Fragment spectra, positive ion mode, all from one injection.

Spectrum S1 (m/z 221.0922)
82.0657 [0.076] [C5H8N+]; 86.0970 [0.066]; 90.0555 [0.210] [C3H8NO2+]; 94.0656 [0.097] [C6H8N+]; 95.0608 [0.267] [C5H7N2+]; 96.0641 [0.042]; 116.0345 [0.040] [C4H6NO3+]; 120.0810 [0.375] [C8H10N+]; 130.0652 [0.150] [C9H8N+ (loss of C2H5NO3)]; 132.0444 [0.069] [C8H6NO+ (loss of C3H7NO2)]; 133.1057 [0.040]; 157.0760 [0.094] [C10H9N2+ (loss of CH2O2 + H2O)]; 158.0600 [0.303] [C10H8NO+ (loss of CH5NO2)]; 159.0636 [0.042]; 174.1320 [0.042]; 175.0866 [1.000] [C10H11N2O+ (loss of CH2O2)]; 176.0898 [0.130]; 176.1181 [0.332]; 177.1218 [0.120]; 184.0967 [0.056]; 202.1075 [0.083]; 221.0921 [0.289] [C11H13N2O3+ precursor]
Assignment: C11H13N2O3+; most likely C11H12N2O3 as [M+H]+. No structure assigned. (p = 0.96). Retention time: 36 s.
Chance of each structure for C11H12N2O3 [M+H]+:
  Oxindolylalanine, NC(CC1C(=O)Nc2ccccc21)C(=O)O 33%
  O=C(O)C1CC2c3ccccc3NOC2N1 3%
  not listed 64%

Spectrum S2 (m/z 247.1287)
84.0450 [0.436] [C4H6NO+]; 84.0814 [0.066] [C5H10N+]; 86.0970 [0.263] [C5H12N+]; 87.0557 [0.044] [C3H7N2O+]; 88.0398 [0.104] [C3H6NO2+]; 95.0496 [0.071] [C6H7O+]; 103.0394 [0.044] [C4H7O3+]; 104.0532 [0.065]; 112.0760 [0.668] [C6H10NO+]; 113.0600 [0.043] [C6H9O2+]; 113.0792 [0.050]; 116.0710 [0.047] [C5H10NO2+]; 118.0865 [1.000] [C5H12NO2+]; 119.0899 [0.072]; 130.0500 [0.220] [C5H8NO3+]; 132.1020 [0.160] [C6H14NO2+]; 138.0549 [0.063] [C7H8NO2+]; 141.1021 [0.111] [C7H13N2O+]; 143.1178 [0.045] [C7H15N2O+]; 156.1019 [0.080] [C8H14NO2+ (loss of C2H5NO3)]; 166.0861 [0.138] [C9H12NO2+ (loss of CH7NO3)]; 169.0858 [0.362] [C9H13O3+ (loss of CH6N2O2)]; 170.0892 [0.049]; 184.0968 [0.346] [C9H14NO3+ (loss of CH5NO2)]; 186.1127 [0.075] [C9H16NO3+ (loss of CH3NO2)]; 187.1076 [0.092] [C8H15N2O3+ (loss of C2H4O2)]; 201.1233 [0.220] [C9H17N2O3+ (loss of CH2O2)]; 204.1231 [0.065] [C9H18NO4+ (loss of HNCO)]; 212.0916 [0.153] [C10H14NO4+ (loss of H2O + NH3)]; 229.1181 [0.107] [C10H17N2O4+ (loss of H2O)]; 230.1020 [0.234] [C10H16NO5+ (loss of NH3)]; 247.1296 [0.330] [C10H19N2O5+ precursor]
Assignment: C10H19N2O5+; most likely C10H18N2O5 as [M+H]+. No structure assigned. Class: Carboxylic acids and derivatives. (p = 0.99). Retention time: 37 s.

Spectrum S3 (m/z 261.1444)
83.0610 [0.058] [C4H7N2+]; 84.0450 [0.172] [C4H6NO+]; 84.0813 [0.340] [C5H10N+]; 85.0403 [0.051] [C3H5N2O+]; 86.0970 [0.253] [C5H12N+]; 126.0915 [1.000] [C7H12NO+]; 127.0949 [0.091]; 129.0659 [0.083] [C5H9N2O2+]; 132.1019 [0.156] [C6H14NO2+]; 189.1234 [0.070] [C8H17N2O3+ (loss of C3H4O2)]; 197.1284 [0.330] [C10H17N2O2+ (loss of CH2O2 + H2O)]; 198.1316 [0.052]; 242.1497 [0.134]; 243.1374 [0.186]; 243.1558 [0.049]
Assignment: C11H21N2O5+; most likely C11H20N2O5 as [M+H]+. No structure assigned. Class: Carboxylic acids and derivatives. (p = 0.97). Retention time: 37 s.

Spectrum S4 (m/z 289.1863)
84.0813 [0.124] [C5H10N+]; 86.0970 [0.819] [C5H12N+]; 87.1003 [0.049]; 112.0761 [0.093] [C6H10NO+]; 113.0712 [0.509] [C5H9N2O+]; 115.0868 [0.192] [C5H11N2O+]; 126.0915 [0.307] [C7H12NO+]; 132.1020 [0.317] [C6H14NO2+]; 139.0387 [0.040] [C7H7O3+]; 141.0656 [0.154] [C6H9N2O2+]; 143.1178 [0.073] [C7H15N2O+]; 173.1284 [0.128] [C8H17N2O2+]; 177.0869 [0.041] [C6H13N2O4+]; 201.1234 [0.066] [C9H17N2O3+ (loss of C3H8N2O)]; 209.1283 [0.265] [C11H17N2O2+ (loss of CH8N2O2)]; 212.0708 [0.066]; 226.1549 [0.251] [C11H20N3O2+ (loss of CH5NO2)]; 230.0810 [0.299]; 231.0840 [0.049]; 255.1337 [0.371]; 256.1372 [0.061]; 271.1185 [0.052]; 272.1602 [1.000] [C12H22N3O4+ (loss of NH3)]; 273.1635 [0.189]
Assignment: Tentative composition C12H25N4O4+. (p = 0.51). Retention time: 38 s.

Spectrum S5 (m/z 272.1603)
81.0711 [0.060]; 84.0451 [0.162] [C4H6NO+]; 84.0814 [0.183] [C5H10N+]; 86.0970 [1.000] [C5H12N+]; 90.0564 [0.079]; 95.0504 [0.070]; 97.0065 [0.065]; 99.0454 [0.079]; 110.0727 [0.096]; 113.0712 [0.288] [C5H9N2O+]; 115.0881 [0.115]; 116.0709 [0.939] [C5H10NO2+]; 120.0823 [0.106]; 127.0882 [0.198]; 129.1023 [0.219] [C6H13N2O+]; 130.0514 [0.069]; 132.1037 [0.136]; 141.0662 [0.143] [C6H9N2O2+]; 144.1038 [0.071]; 155.0838 [0.142]; 156.0789 [0.082]; 157.0990 [0.063]; 157.1336 [0.363] [C8H17N2O+]; 173.0922 [0.542] [C7H13N2O3+ (loss of C5H9NO)]; 175.1193 [0.135]; 177.0675 [0.280]; 185.1288 [0.165] [C9H17N2O2+ (loss of C3H5NO2)]; 201.1258 [0.068]; 209.1317 [0.086]; 211.1468 [0.112]; 215.1426 [0.075]; 227.1053 [0.062]; 228.1175 [0.083]; 231.0352 [0.087]; 255.1344 [0.188] [C12H19N2O4+ (loss of NH3)]; 257.1545 [0.133]
Assignment: Composition C12H22N3O4+; not identified further. (p = 0.99). Retention time: 38 s.

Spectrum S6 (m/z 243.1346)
81.0705 [0.093] [C6H9+]; 84.0449 [0.685] [C4H6NO+]; 84.0813 [0.284] [C5H10N+]; 85.0490 [0.046]; 85.0659 [0.042] [C5H9O+]; 86.0969 [1.000] [C5H12N+]; 87.1011 [0.070]; 95.0505 [0.065]; 99.0455 [0.067]; 102.0917 [0.283] [C5H12NO+]; 109.0663 [0.077]; 110.0715 [0.106]; 116.0721 [0.084]; 123.0819 [0.053]; 123.1168 [0.099] [C9H15+]; 125.0616 [0.043]; 126.0915 [0.494] [C7H12NO+]; 127.0769 [0.063]; 129.0659 [0.159] [C5H9N2O2+]; 129.1023 [0.085] [C6H13N2O+]; 130.0514 [0.046]; 130.0876 [0.049]; 132.1019 [0.605] [C6H14NO2+]; 133.1065 [0.044]; 140.1071 [0.081] [C8H14NO+]; 141.0674 [0.065]; 143.0939 [0.074]; 147.1152 [0.048]; 156.0788 [0.063]; 165.0929 [0.050]; 179.0728 [0.060]; 189.1250 [0.079]; 193.1386 [0.124]; 197.1285 [0.663] [C10H17N2O2+ (loss of CH2O2)]; 198.1344 [0.092]; 227.0152 [0.043]
Assignment: Composition C11H19N2O4+; not identified further. Class: Carboxylic acids and derivatives. (p = 1.00). Retention time: 41 s.
Chance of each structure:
  Pyroglutamylleucine, CC(C)CC(NC(=O)C1CCC(=O)N1)C(=O)O as [M+H]+ 22%
  CC(C)CC1NC(=O)C(CCC(=O)O)NC1=O as [M+H]+ 11%
  Glu-Leu, CC(C)CC(NC(=O)C(N)CCC(=O)O)C(=O)O as [M+H-H2O]+ 6%
  PyroglutamylIsoleucine, CCC(C)C(NC(=O)C1CCC(=O)N1)C(=O)O as [M+H]+ 4%
  not listed 57%

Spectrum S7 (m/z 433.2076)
146.0600 [0.205] [C9H8NO+]; 188.0705 [1.000] [C11H10NO2+]; 189.0739 [0.145]; 205.0971 [0.303] [C11H13N2O2+]; 206.1005 [0.043]
Assignment: C21H29N4O6+; most likely C21H28N4O6 as [M+H]+. No structure assigned. (p = 0.98). Retention time: 60 s.

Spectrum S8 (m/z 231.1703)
84.0449 [0.079] [C4H6NO+]; 86.0970 [1.000] [C5H12N+]; 87.1002 [0.187]; 97.0652 [0.241] [C6H9O+]; 111.0821 [0.063]; 116.0709 [0.308] [C5H10NO2+]; 117.0743 [0.268]; 118.0772 [0.041]; 118.0878 [0.069]; 132.1020 [0.922] [C6H14NO2+ (loss of C5H9NO)]; 133.1060 [0.084]; 139.0772 [0.062]; 184.1166 [0.081]; 185.1650 [0.257] [C10H21N2O+ (loss of CH2O2)]; 186.1706 [0.040]; 188.1181 [0.063]; 231.1702 [0.977] [C11H23N2O3+ precursor]
Assignment: C11H23N2O3+; most likely C11H22N2O3 as [M+H]+. No structure assigned. Class: Carboxylic acids and derivatives. (p = 0.98). Retention time: 67 s.
Chance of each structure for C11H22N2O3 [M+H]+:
  Valylleucine, CC(C)CC(NC(=O)C(N)C(C)C)C(=O)O 7%
  ValylIsoleucine, CCC(C)C(NC(=O)C(N)C(C)C)C(=O)O 7%
  Leucylvaline, CC(C)CC(N)C(=O)NC(C(=O)O)C(C)C 5%
  CCCCNCC(=O)NC(C(=O)O)C(C)C 3%
  2-(5-aminopentanoylamino)-4-methylpentanoic acid, CC(C)CC(NC(=O)CCCCN)C(=O)O 3%
  not listed 75%

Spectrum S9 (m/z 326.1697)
83.0614 [0.027] [C4H7N2+]; 86.0978 [0.081]; 89.0612 [0.069]; 95.0608 [0.208] [C5H7N2+]; 95.0866 [0.024] [C7H11+]; 99.0819 [0.025]; 110.0715 [0.436] [C5H8N3+]; 112.0884 [0.101]; 115.0879 [0.025]; 124.0886 [0.121]; 129.1037 [0.028]; 133.0862 [0.119] [C6H13O3+]; 136.0767 [0.024] [C8H10NO+]; 138.1041 [0.081]; 152.0959 [0.053]; 156.0767 [0.601] [C6H10N3O2+]; 157.0823 [0.068]; 213.1268 [0.027]; 236.1775 [0.037]; 239.1517 [0.058]; 248.1784 [0.035]; 249.0887 [0.037]; 264.1722 [0.049] [C14H22N3O2+ (loss of CH2O3)]; 269.0357 [0.024]; 280.1694 [0.031]; 282.1859 [0.089]; 287.0494 [0.088]; 305.0599 [0.028]; 308.1617 [0.026] [C15H22N3O4+ (loss of H2O)]; 311.1751 [0.026]; 326.1700 [1.000] [C15H24N3O5+ precursor]
Assignment: C15H24N3O5+; most likely C15H23N3O5 as [M+H]+. No structure assigned. (p = 0.92). Retention time: 81 s.
Chance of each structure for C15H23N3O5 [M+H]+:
  O=C(O)CCCCCCCC(=O)NC(Cc1cnc[nH]1)C(=O)O (in silico) 15%
  not listed 85%

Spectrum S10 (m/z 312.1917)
89.0602 [0.018]; 91.0547 [0.033] [C7H7+]; 95.0618 [0.044]; 103.0395 [0.026] [C4H7O3+]; 107.0619 [0.017]; 110.0715 [0.166] [C5H8N3+]; 123.0436 [0.014] [C7H7O2+]; 133.0775 [0.027]; 133.0874 [0.014]; 151.0389 [0.127] [C8H7O3+]; 156.0768 [0.077] [C6H10N3O2+]; 181.0837 [0.038]; 191.1542 [0.024] [C12H19N2+]; 221.1647 [0.279] [C13H21N2O+ (loss of C2H5NO3)]; 222.1683 [0.048]; 230.1653 [0.029] [C14H20N3+ (loss of CH6O4)]; 248.1756 [0.116] [C14H22N3O+ (loss of CH2O2 + H2O)]; 249.1799 [0.020]; 251.1757 [0.035] [C14H23N2O2+ (loss of CH3NO2)]; 266.1860 [0.343] [C14H24N3O2+ (loss of CH2O2)]; 267.1918 [0.060]; 268.2015 [0.023] [C14H26N3O2+ (loss of CO2)]; 294.1809 [0.073] [C15H24N3O3+ (loss of H2O)]; 295.1870 [0.016]; 312.1914 [1.000] [C15H26N3O4+ precursor]
Assignment: Composition C15H26N3O4+; not identified further. Class: Carboxylic acids and derivatives. (p = 0.93). Retention time: 97 s.

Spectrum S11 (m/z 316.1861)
86.0969 [0.147] [C5H12N+]; 95.0860 [0.104] [C7H11+]; 97.1017 [0.066] [C7H13+]; 102.0917 [0.228] [C5H12NO+]; 113.0712 [0.072] [C5H9N2O+]; 116.0709 [0.130] [C5H10NO2+]; 123.1169 [0.062] [C9H15+]; 130.0500 [0.041] [C5H8NO3+]; 140.1070 [0.262] [C8H14NO+]; 149.0596 [0.044] [C9H9O2+]; 156.0655 [0.052] [C7H10NO3+]; 158.1175 [1.000] [C8H16NO2+]; 159.0765 [0.169] [C6H11N2O3+]; 159.1211 [0.097]; 171.1491 [0.143] [C9H19N2O+]; 173.1283 [0.102] [C8H17N2O2+]; 188.0684 [0.046]; 199.1440 [0.054] [C10H19N2O2+]; 200.1028 [0.130] [C8H14N3O3+]; 216.1229 [0.070] [C10H18NO4+]
Assignment: Tentative composition C14H26N3O5+. (p = 0.82). Retention time: 98 s.

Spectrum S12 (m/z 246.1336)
85.0290 [0.178] [C4H5O2+]; 86.0242 [0.382] [C3H4NO2+]; 86.0970 [0.228] [C5H12N+]; 99.0809 [0.059] [C6H11O+]; 102.0553 [0.083] [C4H8NO2+]; 104.0346 [0.079] [C3H6NO3+]; 132.0292 [1.000] [C4H6NO4+]; 133.0327 [0.050]; 200.1280 [0.113] [C10H18NO3+ (loss of CH2O2)]; 246.1346 [0.043] [C11H20NO5+ precursor]
Assignment: C11H20NO5+; most likely C11H19NO5 as [M+H]+. No structure assigned. Class: Carboxylic acids and derivatives. (p = 0.98). Retention time: 103 s.
Chance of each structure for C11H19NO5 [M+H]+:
  CCCCCC(=O)CC(NCC(=O)O)C(=O)O (in silico) 20%
  not listed 80%

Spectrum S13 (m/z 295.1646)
119.0494 [0.049] [C8H7O+]; 120.0810 [0.047] [C8H10N+]; 136.0757 [1.000] [C8H10NO+]; 137.0792 [0.105]; 295.1637 [0.058] [C15H23N2O4+ precursor]
Assignment: [M+H]+ of C15H22N2O4: H-Tyr-Leu-OH, CC(C)CC(NC(=O)C(N)Cc1ccc(O)cc1)C(=O)O, or an isomer much like it. Class: Carboxylic acids and derivatives. (p = 0.94). Retention time: 105 s.
Chance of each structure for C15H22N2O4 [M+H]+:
  H-Tyr-Leu-OH, CC(C)CC(NC(=O)C(N)Cc1ccc(O)cc1)C(=O)O 40%
  H-Tyr-Ile-OH, CCC(C)C(NC(=O)C(N)Cc1ccc(O)cc1)C(=O)O 9%
  not listed 51%

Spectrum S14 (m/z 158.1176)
79.0548 [0.042] [C6H7+ (loss of C2H9NO2)]; 81.0705 [0.114] [C6H9+ (loss of C2H7NO2)]; 86.0970 [0.219] [C5H12N+ (loss of C3H4O2)]; 90.9482 [0.044]; 95.0860 [1.000] [C7H11+ (loss of CH5NO2)]; 96.0893 [0.083]; 97.0080 [0.125]; 97.0652 [0.092] [C6H9O+ (loss of C2H7NO)]; 97.1016 [0.466] [C7H13+ (loss of CH3NO2)]; 98.1050 [0.048]; 105.0701 [0.042] [C8H9+ (loss of 2 H2O + NH3)]; 106.9923 [0.166]; 112.1124 [0.149] [C7H14N+ (loss of CH2O2)]; 113.0712 [0.043]; 113.9639 [0.135]; 122.0966 [0.154] [C8H12N+ (loss of 2 H2O)]; 123.0807 [0.191] [C8H11O+ (loss of H2O + NH3)]; 125.0027 [0.307]; 128.9509 [0.141]; 131.9745 [0.048]; 135.9454 [0.073]; 140.1070 [0.985] [C8H14NO+ (loss of H2O)]; 141.0915 [0.040] [C8H13O2+ (loss of NH3)]; 141.1104 [0.099]; 146.9613 [0.087]; 153.9558 [0.052]; 158.1175 [0.403] [C8H16NO2+ precursor]
Assignment: Composition C8H16NO2+; not identified further. (p = 0.99). Retention time: 106 s.

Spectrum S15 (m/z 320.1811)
84.0450 [0.046] [C4H6NO+]; 86.0970 [0.627] [C5H12N+]; 87.1003 [0.043]; 102.0554 [0.170] [C4H8NO2+]; 129.0660 [0.150] [C5H9N2O2+]; 146.1176 [1.000] [C7H16NO2+]; 147.0764 [0.320] [C5H11N2O3+]; 147.1211 [0.085]; 155.1179 [0.049] [C8H15N2O+]; 173.1285 [0.097] [C8H17N2O2+]; 175.0713 [0.208] [C6H11N2O4+]; 183.1130 [0.065] [C9H15N2O2+]; 188.0706 [0.067] [C11H10NO2+]; 215.1390 [0.045] [C10H19N2O3+]; 233.1494 [0.182] [C10H21N2O4+ (loss of C3H5NO2)]; 302.1706 [0.067] [C13H24N3O5+ (loss of H2O)]
Assignment: C13H26N3O6+; most likely C13H25N3O6 as [M+H]+. No structure assigned. Class: Polypeptides. (p = 1.00). Retention time: 107 s.
Chance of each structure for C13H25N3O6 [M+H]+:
  COC(=O)C(CC(C)C)NC(=O)C(CO)NC(=O)C(N)CO (in silico) 19%
  CCC(C)C(NC(=O)C(CO)NC(=O)C(N)CO)C(=O)OC (in silico) 3%
  not listed 78%

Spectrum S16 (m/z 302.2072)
86.0970 [0.195] [C5H12N+]; 123.0443 [0.049] [C7H7O2+]; 132.1020 [0.075] [C6H14NO2+]; 137.0597 [0.430] [C8H9O2+]; 143.1179 [1.000] [C7H15N2O+]; 144.1217 [0.084]; 151.0390 [0.131] [C8H7O3+]; 157.1334 [0.047] [C8H17N2O+]; 171.1128 [0.388] [C8H15N2O2+]
Assignment: C14H28N3O4+; most likely C14H27N3O4 as [M+H]+. No structure assigned. (p = 0.94). Retention time: 110 s.

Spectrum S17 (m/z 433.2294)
84.0458 [0.113]; 84.0819 [0.051] [C5H10N+]; 86.0970 [0.816] [C5H12N+]; 88.0399 [0.180] [C3H6NO2+]; 89.0611 [0.116]; 102.0928 [0.140]; 110.0729 [0.176]; 113.0724 [0.105]; 115.0881 [0.103]; 116.0720 [0.126]; 120.0823 [0.138]; 123.0457 [0.145]; 127.0390 [0.544] [C6H7O3+]; 129.1036 [0.103]; 130.0513 [0.110]; 132.1038 [0.150]; 133.0878 [0.104]; 156.0791 [0.184]; 159.0788 [0.140] [C9H9N3+•]; 159.1156 [0.183]; 173.1310 [0.100]; 175.0715 [0.404] [C6H11N2O4+]; 185.0560 [0.428] [C7H9N2O4+]; 185.1665 [0.053]; 187.1096 [0.058]; 188.0723 [0.053]; 201.1249 [0.089]; 203.0693 [0.409] [C10H9N3O2+•]; 215.1426 [0.107] [C15H19O+]; 231.1174 [0.096]; 231.1700 [0.494] [C11H23N2O3+]; 233.1513 [0.064]; 256.1333 [0.218] [C16H18NO2+]; 284.1240 [1.000] [C12H18N3O5+]; 285.1317 [0.174] [C12H19N3O5+•]; 302.1397 [0.138] [C17H20NO4+]
Assignment: C18H33N4O8+; most likely C18H32N4O8 as [M+H]+. No structure assigned. (p = 0.94). Retention time: 118 s.

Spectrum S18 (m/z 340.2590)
84.0821 [0.054]; 86.0969 [0.130] [C5H12N+]; 89.0605 [0.069]; 93.0712 [0.044]; 96.0812 [0.221] [C6H10N+]; 99.0454 [0.046]; 103.0768 [0.057]; 107.0868 [0.044]; 109.0662 [0.042]; 110.0716 [0.144] [C5H8N3+]; 113.1076 [0.092] [C6H13N2+]; 114.0916 [0.284] [C6H12NO+]; 116.0720 [0.065]; 121.0398 [0.149] [C6H5N2O+]; 123.0817 [0.041]; 129.1039 [0.052]; 133.0875 [0.053]; 135.0821 [0.051]; 139.0519 [0.086]; 149.0977 [0.041]; 156.0790 [0.045]; 209.1648 [0.496] [C12H21N2O+]; 210.1708 [0.045]; 226.1923 [0.070] [C12H24N3O+]; 227.1755 [0.223] [C12H23N2O2+]; 297.1949 [0.057]; 322.2130 [0.042]; 322.2487 [1.000] [C18H32N3O2+ (loss of H2O)]; 323.1620 [0.122]; 323.2521 [0.223]; 340.2591 [0.924] [C18H34N3O3+ precursor]
Assignment: C18H34N3O3+; most likely C18H33N3O3 as [M+H]+. No structure assigned. (p = 0.86). Retention time: 120 s.
Chance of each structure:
  O=C1CCCCCNC(=O)CCCCCNC(=O)CCCCCN1 as [M+H]+ 52%
  6-[6-(6-aminohexanoylamino)hexanoylamino]hexanoic acid, NCCCCCC(=O)NCCCCCC(=O)NCCCCCC(=O)O as [M+H-H2O]+ 4%
  not listed 44%

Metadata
Listed for the study as a whole: Homo sapiens, environmental samples
Instrument: Orbitrap (Q-Exactive)
Preparation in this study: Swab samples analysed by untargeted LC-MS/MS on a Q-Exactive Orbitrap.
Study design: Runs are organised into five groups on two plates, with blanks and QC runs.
Material: swab
